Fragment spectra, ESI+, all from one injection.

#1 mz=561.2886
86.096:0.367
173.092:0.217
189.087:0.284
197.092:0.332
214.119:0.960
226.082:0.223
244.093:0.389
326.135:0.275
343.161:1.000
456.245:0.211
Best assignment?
C23H41N6O10+; most likely C23H40N6O10 as [M+H]+. No structure assigned. Likely class: Carboxylic acids and derivatives. Estimated probability 0.95. Retention 2.3 min.
Peak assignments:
- 86.096 = C5H12N+
- 173.092 = C7H13N2O3+
- 189.087 = C7H13N2O4+
- 197.092 = C9H13N2O3+
- 214.119 = C9H16N3O3+
- 226.082 = C9H12N3O4+
- 244.093 = C9H14N3O5+
- 326.135 = C14H20N3O6+
- 456.245 = C20H34N5O7+
Possible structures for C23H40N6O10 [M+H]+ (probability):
- CCC(C)C(NC(=O)C(CCC(=O)O)NC(=O)C(CC(N)=O)NC(=O)C(N)C(C)C)C(=O)NC(CO)C(=O)O (in silico) (0.15)
- none of these (0.85)

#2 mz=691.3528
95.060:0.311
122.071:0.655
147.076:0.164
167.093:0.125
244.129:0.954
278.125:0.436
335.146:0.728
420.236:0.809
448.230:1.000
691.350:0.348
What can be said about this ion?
C30H47N10O9+; most likely C30H46N10O9 as [M+H]+. No structure assigned. Likely class: Polypeptides. Estimated probability 0.91. Retention 2.1 min.
Peak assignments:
- 95.060 = C5H7N2+
- 122.071 = C6H8N3+
- 147.076 = C5H11N2O3+
- 167.093 = C7H11N4O+
- 244.129 = C10H18N3O4+
- 691.350 = precursor

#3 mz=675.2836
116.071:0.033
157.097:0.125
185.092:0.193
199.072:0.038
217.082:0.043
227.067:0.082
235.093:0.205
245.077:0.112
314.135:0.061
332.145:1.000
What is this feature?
C27H43N6O14+; most likely C27H42N6O14 as [M+H]+. No structure assigned. Likely class: Polypeptides. Estimated probability 0.98. Retention 2.1 min.
Peak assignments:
- 157.097 = C7H13N2O2+
- 185.092 = C8H13N2O3+
- 227.067 = C9H11N2O5+
- 314.135 = C13H20N3O6+
- 332.145 = C13H22N3O7+

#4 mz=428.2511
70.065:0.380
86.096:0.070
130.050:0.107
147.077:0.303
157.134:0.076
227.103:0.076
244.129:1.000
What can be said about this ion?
C19H34N5O6+; most likely C19H33N5O6 as [M+H]+. No structure assigned. Likely class: Polypeptides. Estimated probability 1.00. Retention 2.3 min.
Peak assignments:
- 70.065 = C4H8N+
- 86.096 = C5H12N+
- 130.050 = C5H8NO3+
- 147.077 = C5H11N2O3+
- 157.134 = C8H17N2O+
- 227.103 = C10H15N2O4+
- 244.129 = C10H18N3O4+
Possible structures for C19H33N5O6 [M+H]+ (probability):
- CCC(C)C(NC(=O)C(C)N)C(=O)N1CCCC1C(=O)NC(CCC(N)=O)C(=O)O (in silico) (0.10)
- CC(C)CC(NC(=O)C(C)N)C(=O)N1CCCC1C(=O)NC(CCC(N)=O)C(=O)O (in silico) (0.07)
- none of these (0.83)

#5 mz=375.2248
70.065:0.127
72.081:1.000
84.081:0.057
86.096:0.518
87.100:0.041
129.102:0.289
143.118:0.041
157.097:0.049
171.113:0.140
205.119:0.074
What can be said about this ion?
Ion formula C16H31N4O6+; adduct and structure open. Estimated probability 0.90. Retention 2.4 min.
Peak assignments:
- 70.065 = C4H8N+
- 72.081 = C4H10N+
- 84.081 = C5H10N+
- 86.096 = C5H12N+
- 129.102 = C6H13N2O+
- 143.118 = C7H15N2O+
- 157.097 = C7H13N2O2+
- 171.113 = C8H15N2O2+
- 205.119 = C8H17N2O4+

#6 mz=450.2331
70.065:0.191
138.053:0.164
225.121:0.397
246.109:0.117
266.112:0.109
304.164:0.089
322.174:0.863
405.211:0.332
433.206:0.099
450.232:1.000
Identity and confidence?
C19H33N5NaO6+; most likely C19H33N5O6 as [M+Na]+. No structure assigned. Likely class: Polypeptides. Estimated probability 0.96. Retention 2.3 min.
Peak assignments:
- 70.065 = C4H8N+
- 138.053 = C5H9NNaO2+
- 225.121 = C9H18N2NaO3+
- 246.109 = C9H16N3O5+
- 266.112 = C10H17N3NaO4+
- 304.164 = C14H23N3NaO3+
- 322.174 = C14H25N3NaO4+
- 405.211 = C18H30N4NaO5+ loss of CH3NO
- 433.206 = C19H30N4NaO6+ loss of NH3
- 450.232 = precursor
Possible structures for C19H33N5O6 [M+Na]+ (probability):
- CC(C)CC(NC(=O)C(C)N)C(=O)N1CCCC1C(=O)NC(CCC(N)=O)C(=O)O (in silico) (0.14)
- CCC(C)C(NC(=O)C(C)N)C(=O)N1CCCC1C(=O)NC(CCC(N)=O)C(=O)O (in silico) (0.05)
- none of these (0.81)

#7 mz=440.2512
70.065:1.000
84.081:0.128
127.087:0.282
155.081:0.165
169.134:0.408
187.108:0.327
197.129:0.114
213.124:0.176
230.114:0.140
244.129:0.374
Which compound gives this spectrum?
C20H34N5O6+; most likely C20H33N5O6 as [M+H]+. No structure assigned. Likely class: Polypeptides. Estimated probability 0.95. Retention 2.2 min.
Peak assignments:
- 70.065 = C4H8N+
- 84.081 = C5H10N+
- 127.087 = C6H11N2O+
- 155.081 = C7H11N2O2+
- 169.134 = C9H17N2O+
- 187.108 = C8H15N2O3+
- 197.129 = C10H17N2O2+
- 213.124 = C10H17N2O3+
- 230.114 = C9H16N3O4+
- 244.129 = C10H18N3O4+
Possible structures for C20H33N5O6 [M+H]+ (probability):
- CC(NC(=O)C1CCCN1C(=O)CNC(=O)C(NC(=O)C1CCCN1)C(C)C)C(=O)O (in silico) (0.20)
- none of these (0.80)

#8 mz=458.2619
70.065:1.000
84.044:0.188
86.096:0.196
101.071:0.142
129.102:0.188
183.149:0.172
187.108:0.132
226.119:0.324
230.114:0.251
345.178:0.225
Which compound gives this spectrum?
C20H36N5O7+; most likely C20H35N5O7 as [M+H]+. No structure assigned. Likely class: Polypeptides. Estimated probability 0.99. Retention 2.3 min.
Peak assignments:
- 70.065 = C4H8N+
- 84.044 = C4H6NO+
- 86.096 = C5H12N+
- 101.071 = C4H9N2O+
- 129.102 = C6H13N2O+
- 183.149 = C10H19N2O+
- 187.108 = C8H15N2O3+
- 226.119 = C10H16N3O3+
- 230.114 = C9H16N3O4+
- 345.178 = C14H25N4O6+

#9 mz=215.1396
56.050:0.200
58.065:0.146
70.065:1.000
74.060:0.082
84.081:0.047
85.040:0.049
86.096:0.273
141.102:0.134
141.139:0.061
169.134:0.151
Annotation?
Ion formula C10H19N2O3+; adduct and structure open. Likely class: Carboxylic acids and derivatives. Estimated probability 1.00. Retention 2.3 min.
Peak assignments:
- 56.050 = C3H6N+
- 58.065 = C3H8N+
- 70.065 = C4H8N+
- 74.060 = C3H8NO+
- 84.081 = C5H10N+
- 85.040 = C3H5N2O+
- 86.096 = C5H12N+
- 141.102 = C7H13N2O+ loss of C3H6O2
- 141.139 = C8H17N2+ loss of C2H2O3
- 169.134 = C9H17N2O+ loss of CH2O2

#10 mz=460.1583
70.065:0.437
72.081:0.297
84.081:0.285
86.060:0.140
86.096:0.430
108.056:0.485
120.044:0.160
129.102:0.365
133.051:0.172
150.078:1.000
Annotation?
Ion formula C19H22N7O7+; adduct and structure open. Another ion of the same compound would help confirm this. Estimated probability 0.91. Retention 2.5 min.
Peak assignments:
- 70.065 = C4H8N+
- 72.081 = C4H10N+
- 84.081 = C5H10N+
- 86.060 = C4H8NO+
- 86.096 = C5H12N+
- 108.056 = C5H6N3+
- 120.044 = C7H6NO+
- 129.102 = C6H13N2O+
- 133.051 = C6H5N4+
- 150.078 = C6H8N5+

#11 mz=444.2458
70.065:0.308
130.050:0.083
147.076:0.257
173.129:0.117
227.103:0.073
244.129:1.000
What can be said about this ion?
C19H34N5O7+; most likely C19H33N5O7 as [M+H]+. No structure assigned. Estimated probability 0.96. Retention 2.2 min.
Peak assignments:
- 70.065 = C4H8N+
- 130.050 = C5H8NO3+
- 147.076 = C5H11N2O3+
- 173.129 = C8H17N2O2+
- 227.103 = C10H15N2O4+
- 244.129 = C10H18N3O4+

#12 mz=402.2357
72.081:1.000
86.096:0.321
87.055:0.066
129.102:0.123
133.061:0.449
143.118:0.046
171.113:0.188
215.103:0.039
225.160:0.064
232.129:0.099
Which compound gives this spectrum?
C17H32N5O6+; most likely C17H31N5O6 as [M+H]+. No structure assigned. Likely class: Polypeptides. Estimated probability 1.00. Retention 2.3 min.
Peak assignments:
- 72.081 = C4H10N+
- 86.096 = C5H12N+
- 87.055 = C3H7N2O+
- 129.102 = C6H13N2O+
- 133.061 = C4H9N2O3+
- 143.118 = C7H15N2O+
- 171.113 = C8H15N2O2+
- 225.160 = C12H21N2O2+
- 232.129 = C9H18N3O4+
Possible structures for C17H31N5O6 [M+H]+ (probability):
- CCC(C)C(N)C(=O)NCC(=O)NC(C(=O)NC(CC(N)=O)C(=O)O)C(C)C (in silico) (0.10)
- CC(C)CC(N)C(=O)NCC(=O)NC(C(=O)NC(CC(N)=O)C(=O)O)C(C)C (in silico) (0.06)
- none of these (0.84)

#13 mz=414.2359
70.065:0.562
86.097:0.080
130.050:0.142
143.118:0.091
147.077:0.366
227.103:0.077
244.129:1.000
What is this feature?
C18H32N5O6+; most likely C18H31N5O6 as [M+H]+. No structure assigned. Likely class: Polypeptides. Estimated probability 1.00. Retention 2.4 min.
Peak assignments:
- 70.065 = C4H8N+
- 86.097 = C5H12N+
- 130.050 = C5H8NO3+
- 143.118 = C7H15N2O+
- 147.077 = C5H11N2O3+
- 227.103 = C10H15N2O4+
- 244.129 = C10H18N3O4+
Possible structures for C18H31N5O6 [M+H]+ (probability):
- CC(C)CC(NC(=O)CN)C(=O)N1CCCC1C(=O)NC(CCC(N)=O)C(=O)O (in silico) (0.06)
- CCC(C)C(NC(=O)CN)C(=O)N1CCCC1C(=O)NC(CCC(N)=O)C(=O)O (in silico) (0.05)
- none of these (0.89)

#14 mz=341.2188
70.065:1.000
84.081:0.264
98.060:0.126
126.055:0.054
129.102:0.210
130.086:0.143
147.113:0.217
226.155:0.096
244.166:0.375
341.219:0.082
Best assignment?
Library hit: prolylprolyllysine; C16H28N4O4; [M+H]+; NCCCCC(NC(=O)C1CCCN1C(=O)C1CCCN1)C(=O)O. Isomers are not excluded. (Polypeptides). Retention 2.1 min.
Peak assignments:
- 70.065 = C4H8N+ pyrrolinium (proline/pyrrolidine immonium)
- 84.081 = C5H10N+
- 98.060 = C5H8NO+ (piece *C(=O)C1CCCN1)
- 126.055 = C6H8NO2+
- 129.102 = C6H13N2O+
- 130.086 = C6H12NO2+ (piece *C(CCCCN)C(=O)O)
- 147.113 = C6H15N2O2+ (piece *NC(CCCCN)C(=O)O)
- 226.155 = C11H20N3O2+
- 244.166 = C11H22N3O3+ (piece *N1CCCC1C(=O)NC(CCCCN)C(=O)O)
- 341.219 = precursor

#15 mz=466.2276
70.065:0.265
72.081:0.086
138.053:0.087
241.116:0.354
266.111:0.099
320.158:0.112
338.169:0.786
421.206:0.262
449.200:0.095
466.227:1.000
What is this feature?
C19H33N5NaO7+; most likely C19H33N5O7 as [M+Na]+. No structure assigned. Estimated probability 0.97. Retention 2.4 min.
Peak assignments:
- 70.065 = C4H8N+
- 72.081 = C4H10N+
- 138.053 = C5H9NNaO2+
- 241.116 = C9H18N2NaO4+
- 266.111 = C10H17N3NaO4+
- 320.158 = C14H23N3NaO4+
- 421.206 = C18H30N4NaO6+ loss of CH3NO
- 449.200 = C19H30N4NaO7+ loss of NH3
- 466.227 = precursor

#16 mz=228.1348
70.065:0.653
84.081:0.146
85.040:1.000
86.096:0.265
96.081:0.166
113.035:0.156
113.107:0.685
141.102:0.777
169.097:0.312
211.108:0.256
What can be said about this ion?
C10H18N3O3+; most likely C10H17N3O3 as [M+H]+. No structure assigned. Likely class: Carboxylic acids and derivatives. Estimated probability 0.85. Retention 2.2 min.
Peak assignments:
- 70.065 = C4H8N+
- 84.081 = C5H10N+
- 85.040 = C3H5N2O+
- 86.096 = C5H12N+
- 96.081 = C6H10N+
- 113.035 = C4H5N2O2+
- 113.107 = C6H13N2+
- 141.102 = C7H13N2O+ loss of C3H5NO2
- 169.097 = C8H13N2O2+ loss of C2H5NO
- 211.108 = C10H15N2O3+ loss of NH3
Possible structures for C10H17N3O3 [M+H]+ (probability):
- Cordycedipeptide A, CCC(C)C1NC(=O)C(CC(N)=O)NC1=O (0.39)
- CC(C)CC1NC(=O)C(CC(N)=O)NC1=O (0.20)
- none of these (0.41)

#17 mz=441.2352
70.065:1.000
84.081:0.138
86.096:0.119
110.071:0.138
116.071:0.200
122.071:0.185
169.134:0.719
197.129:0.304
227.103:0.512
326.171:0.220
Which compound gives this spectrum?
C20H33N4O7+; most likely C20H32N4O7 as [M+H]+. No structure assigned. Likely class: Polypeptides. Estimated probability 0.95. Retention 2.3 min.
Peak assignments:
- 70.065 = C4H8N+
- 84.081 = C5H10N+
- 86.096 = C5H12N+
- 110.071 = C5H8N3+
- 116.071 = C5H10NO2+
- 122.071 = C6H8N3+
- 169.134 = C9H17N2O+
- 197.129 = C10H17N2O2+
- 227.103 = C10H15N2O4+
- 326.171 = C15H24N3O5+
Possible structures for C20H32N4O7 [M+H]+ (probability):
- CC(C)C(NC(=O)C1CCCN1)C(=O)NC(CCC(=O)O)C(=O)N1CCCC1C(=O)O (in silico) (0.22)
- none of these (0.78)

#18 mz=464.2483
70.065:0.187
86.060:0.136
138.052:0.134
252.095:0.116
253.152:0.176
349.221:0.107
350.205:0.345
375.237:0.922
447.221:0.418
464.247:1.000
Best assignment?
C20H35N5NaO6+; most likely C20H35N5O6 as [M+Na]+. No structure assigned. Estimated probability 0.95. Retention 2.1 min.
Peak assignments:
- 70.065 = C4H8N+
- 86.060 = C4H8NO+
- 138.052 = C5H9NNaO2+
- 252.095 = C9H15N3NaO4+
- 253.152 = C11H22N2NaO3+
- 349.221 = C16H30N4NaO3+
- 375.237 = C18H32N4NaO3+ loss of C2H3NO3
- 447.221 = C20H32N4NaO6+ loss of NH3
- 464.247 = precursor
Possible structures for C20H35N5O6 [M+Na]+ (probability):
- CC(C)CC(N)C(=O)NC(C(=O)N1CCCC1C(=O)NC(CC(N)=O)C(=O)O)C(C)C (in silico) (0.13)
- CCC(C)C(N)C(=O)NC(C(=O)N1CCCC1C(=O)NC(CC(N)=O)C(=O)O)C(C)C (in silico) (0.03)
- none of these (0.84)

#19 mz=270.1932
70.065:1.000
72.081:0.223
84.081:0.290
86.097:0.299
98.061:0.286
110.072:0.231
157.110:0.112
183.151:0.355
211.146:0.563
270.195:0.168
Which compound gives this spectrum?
C12H24N5O2+; most likely C12H23N5O2 as [M+H]+. No structure assigned. Likely class: Carboxylic acids and derivatives. Estimated probability 0.92. Retention 2.2 min.
Peak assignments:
- 70.065 = C4H8N+
- 72.081 = C4H10N+
- 84.081 = C5H10N+
- 86.097 = C5H12N+
- 98.061 = C5H8NO+
- 110.072 = C5H8N3+
- 270.195 = precursor
Possible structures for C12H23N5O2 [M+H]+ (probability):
- cyclo(L-Leu-Arg), CC(C)CC1NC(=O)C(CCCNC(=N)N)NC1=O (0.19)
- CCC(C)C1NC(=O)C(CCCNC(=N)N)NC1=O (in silico) (0.07)
- none of these (0.74)

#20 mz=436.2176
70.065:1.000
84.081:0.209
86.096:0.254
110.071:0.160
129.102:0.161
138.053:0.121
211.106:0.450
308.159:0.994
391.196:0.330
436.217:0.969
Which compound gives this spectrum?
C18H31N5NaO6+; most likely C18H31N5O6 as [M+Na]+. No structure assigned. Likely class: Polypeptides. Estimated probability 0.96. Retention 2.4 min.
Peak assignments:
- 70.065 = C4H8N+
- 84.081 = C5H10N+
- 86.096 = C5H12N+
- 110.071 = C5H8N3+
- 129.102 = C6H13N2O+
- 138.053 = C5H9NNaO2+
- 211.106 = C8H16N2NaO3+
- 308.159 = C13H23N3NaO4+
- 391.196 = C17H28N4NaO5+ loss of CH3NO
- 436.217 = precursor

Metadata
Source: Escherichia coli
Acquired on: Orbitrap ID-X
Sample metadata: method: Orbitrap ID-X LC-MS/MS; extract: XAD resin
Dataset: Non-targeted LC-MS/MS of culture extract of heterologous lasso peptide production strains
